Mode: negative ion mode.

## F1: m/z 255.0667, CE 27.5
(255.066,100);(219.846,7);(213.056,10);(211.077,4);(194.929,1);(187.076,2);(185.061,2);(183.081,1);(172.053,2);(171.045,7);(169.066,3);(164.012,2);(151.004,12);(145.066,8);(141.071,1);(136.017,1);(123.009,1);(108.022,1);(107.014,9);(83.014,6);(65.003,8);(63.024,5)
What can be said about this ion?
Pinocembrin, C15H12O4, [M-H]-, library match (level 2). SMILES O=C1CC(c2ccccc2)Oc2cc(O)cc(O)c21 Isomers are not excluded. Compound class: Phenylpropanoids and polyketides > Flavonoids.
Assigned peaks: 255.066 C15H11O4- (precursor) | 213.056 C13H9O3- loss of C2H2O | 211.077 C14H11O2- loss of CO2 | 185.061 C12H9O2- loss of C3H2O2 | 183.081 C13H11O- loss of C2O3 | 172.053 C11H8O2-• | 171.045 C11H7O2- loss of C4H4O2 | 169.066 C12H9O- loss of C3H2O3 | 141.071 C11H9- | 136.017 C7H4O3-• | 83.014 C4H3O2- | 65.003 C4HO- | 63.024 C5H3-

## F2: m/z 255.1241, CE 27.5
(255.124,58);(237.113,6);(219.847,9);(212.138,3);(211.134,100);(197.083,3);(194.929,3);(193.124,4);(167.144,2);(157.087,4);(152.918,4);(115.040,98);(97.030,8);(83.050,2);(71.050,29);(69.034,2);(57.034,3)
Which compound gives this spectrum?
Ion C13H19O5-, likely [M-H]- of C13H20O5; structure open.
Assigned peaks: 255.124 C13H19O5- (precursor) | 237.113 C13H17O4- loss of H2O | 211.134 C12H19O3- loss of CO2 | 193.124 C12H17O2- loss of CH2O3 | 115.040 C5H7O3- | 97.030 C5H5O2- | 71.050 C4H7O-

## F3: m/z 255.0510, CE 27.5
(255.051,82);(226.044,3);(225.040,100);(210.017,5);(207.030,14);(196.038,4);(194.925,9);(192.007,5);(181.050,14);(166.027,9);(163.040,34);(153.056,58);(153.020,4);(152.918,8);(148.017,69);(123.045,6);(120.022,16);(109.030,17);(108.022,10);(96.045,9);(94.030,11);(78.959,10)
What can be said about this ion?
Ion C11H11O7-, likely [M-H]- of C11H12O7; structure open.
Assigned peaks: 255.051 C11H11O7- (precursor) | 225.040 C10H9O6- loss of CH2O | 207.030 C10H7O5- loss of CH4O2 | 181.050 C9H9O4- loss of C2H2O3 | 163.040 C9H7O3- loss of C2H4O4 | 153.056 C8H9O3- | 123.045 C7H7O2- | 120.022 C7H4O2-• | 109.030 C6H5O2-

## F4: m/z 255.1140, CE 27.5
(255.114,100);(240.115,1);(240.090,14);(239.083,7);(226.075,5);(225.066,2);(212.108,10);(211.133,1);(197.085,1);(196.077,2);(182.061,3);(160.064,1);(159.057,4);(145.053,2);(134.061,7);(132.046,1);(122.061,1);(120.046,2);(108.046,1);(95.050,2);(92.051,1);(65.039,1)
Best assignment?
Ion C15H15N2O2-, likely [M-H]- of C15H16N2O2; structure open.
Assigned peaks: 255.114 C15H15N2O2- (precursor) | 240.090 C14H12N2O2-• | 239.083 C14H11N2O2- loss of CH4 | 226.075 C13H10N2O2-• | 225.066 C13H9N2O2- loss of C2H6 | 212.108 C14H14NO- loss of HNCO | 196.077 C13H10NO- loss of C2H5NO | 182.061 C12H8NO- loss of C3H7NO | 159.057 C9H7N2O- loss of C6H8O | 145.053 C9H7NO-• | 134.061 C8H8NO- | 132.046 C8H6NO- | 122.061 C7H8NO- | 120.046 C7H6NO- | 108.046 C6H6NO- | 95.050 C6H7O- | 92.051 C6H6N- | 65.039 C5H5-

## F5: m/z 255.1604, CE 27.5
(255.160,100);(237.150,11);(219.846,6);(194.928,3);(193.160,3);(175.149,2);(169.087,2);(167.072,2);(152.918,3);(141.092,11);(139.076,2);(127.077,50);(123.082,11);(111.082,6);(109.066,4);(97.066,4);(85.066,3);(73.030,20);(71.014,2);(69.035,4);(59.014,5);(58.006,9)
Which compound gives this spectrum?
Ion formula C14H23O4-; adduct and structure open. Likely class: Fatty Acyls.
Assigned peaks: 255.160 C14H23O4- (precursor) | 237.150 C14H21O3- loss of H2O | 193.160 C13H21O- loss of CH2O3 | 175.149 C13H19- loss of CH4O4 | 141.092 C8H13O2- | 127.077 C7H11O2- | 123.082 C8H11O- | 111.082 C7H11O- | 109.066 C7H9O- | 97.066 C6H9O- | 85.066 C5H9O- | 73.030 C3H5O2- | 69.035 C4H5O- | 59.014 C2H3O2-

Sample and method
Study organism: Clematis chinensis
Mass spectrometer: Q Exactive
Project: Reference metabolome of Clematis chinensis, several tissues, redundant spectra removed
